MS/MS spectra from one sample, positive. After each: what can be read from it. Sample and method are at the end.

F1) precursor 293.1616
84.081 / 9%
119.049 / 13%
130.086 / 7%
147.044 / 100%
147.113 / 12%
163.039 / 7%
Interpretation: C14H21N4O3+; most likely C14H20N4O3 as [M+H]+. No structure assigned. Likely class: Cinnamic acids and derivatives. Confidence 0.92. It comes off at 457 s.
Structure candidates for C14H20N4O3 [M+H]+, most likely first: N=C(N)NCC(O)CCNC(=O)C=Cc1ccc(O)cc1 27% | NC(N)=NCCC(O)CNC(=O)C=Cc1ccc(O)cc1 4% | something else 69%
Peaks: m/z 163.039 C9H7O3+ | m/z 147.113 C6H15N2O2+ | m/z 147.044 C9H7O2+ | m/z 130.086 C6H12NO2+ | m/z 119.049 C8H7O+ | m/z 84.081 C5H10N+

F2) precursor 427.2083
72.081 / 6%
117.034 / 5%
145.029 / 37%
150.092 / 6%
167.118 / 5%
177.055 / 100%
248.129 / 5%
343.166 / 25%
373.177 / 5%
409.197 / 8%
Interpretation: C20H31N2O8+; most likely C20H30N2O8 as [M+H]+. No structure assigned. Confidence 0.96. It comes off at 457 s.
Structure candidates for C20H30N2O8 [M+H]+, most likely first: COc1cc(C=CC(=O)NCCCCNCC(=O)C(O)C(O)C(O)CO)ccc1O (in silico) 22% | something else 78%
Peaks: m/z 409.197 C20H29N2O7+ (H2O lost) | m/z 373.177 C20H25N2O5+ (3 H2O lost) | m/z 343.166 C19H23N2O4+ (CH8O4 lost) | m/z 248.129 C14H18NO3+ | m/z 177.055 C10H9O3+ | m/z 167.118 C9H15N2O+ | m/z 150.092 C9H12NO+ | m/z 145.029 C9H5O2+ | m/z 117.034 C8H5O+ | m/z 72.081 C4H10N+

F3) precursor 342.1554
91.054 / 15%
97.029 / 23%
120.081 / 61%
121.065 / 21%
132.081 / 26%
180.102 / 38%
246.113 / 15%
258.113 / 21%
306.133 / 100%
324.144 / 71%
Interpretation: C16H24NO7+; most likely C16H23NO7 as [M+H]+. No structure assigned. Confidence 0.98. It comes off at 457 s.
Structure candidates for C16H23NO7 [M+H]+, most likely first: COC(=O)C(Cc1ccccc1)NCC(=O)C(O)C(O)C(O)CO 20% | COC(=O)C(Cc1ccccc1)NCC1(O)OC(CO)C(O)C1O (in silico) 6% | something else 74%
Peaks: m/z 324.144 C16H22NO6+ (H2O lost) | m/z 306.133 C16H20NO5+ (2 H2O lost) | m/z 258.113 C15H16NO3+ (CH8O4 lost) | m/z 246.113 C14H16NO3+ (C2H8O4 lost) | m/z 180.102 C10H14NO2+ | m/z 132.081 C9H10N+ | m/z 121.065 C8H9O+ | m/z 120.081 C8H10N+ | m/z 97.029 C5H5O2+ | m/z 91.054 C7H7+

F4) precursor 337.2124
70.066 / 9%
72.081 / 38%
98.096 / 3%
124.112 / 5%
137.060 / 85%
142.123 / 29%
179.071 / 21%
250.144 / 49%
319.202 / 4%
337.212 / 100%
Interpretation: C18H29N2O4+; most likely C18H28N2O4 as [M+H]+. No structure assigned. Likely class: Phenols. Confidence 0.98. It comes off at 457 s.
Peaks: m/z 337.212 precursor | m/z 319.202 C18H27N2O3+ (H2O lost) | m/z 250.144 C14H20NO3+ (C4H9NO lost) | m/z 179.071 C10H11O3+ | m/z 142.123 C8H16NO+ | m/z 137.060 C8H9O2+ | m/z 124.112 C8H14N+ | m/z 72.081 C4H10N+ | m/z 70.066 C4H8N+

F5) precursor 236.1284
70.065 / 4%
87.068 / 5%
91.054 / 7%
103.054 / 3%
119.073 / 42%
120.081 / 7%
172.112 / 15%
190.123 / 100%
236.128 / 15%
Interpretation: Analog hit: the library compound | CC(O)CNC(Cc1ccccc1)C(=O)O | [M+H]+ | delta +12.0000 | +C. Formula C13H17NO3, [M+H]+. The scaffold is a hypothesis. It comes off at 457 s.
Peaks: m/z 236.128 precursor | m/z 190.123 C12H16NO+ (CH2O2 lost) | m/z 172.112 C12H14N+ (CH2O2 + H2O lost) | m/z 120.081 C8H10N+ | m/z 103.054 C8H7+ | m/z 91.054 C7H7+

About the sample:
Sample origin: Solanum lycopersicum
MS platform: Q Exactive
Extract: methanol-water (1:1)
Material: Core
Method: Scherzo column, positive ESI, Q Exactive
Dataset: Tomato Endophyte Positive Mode
Keywords: Tomato, Endophyte
Repository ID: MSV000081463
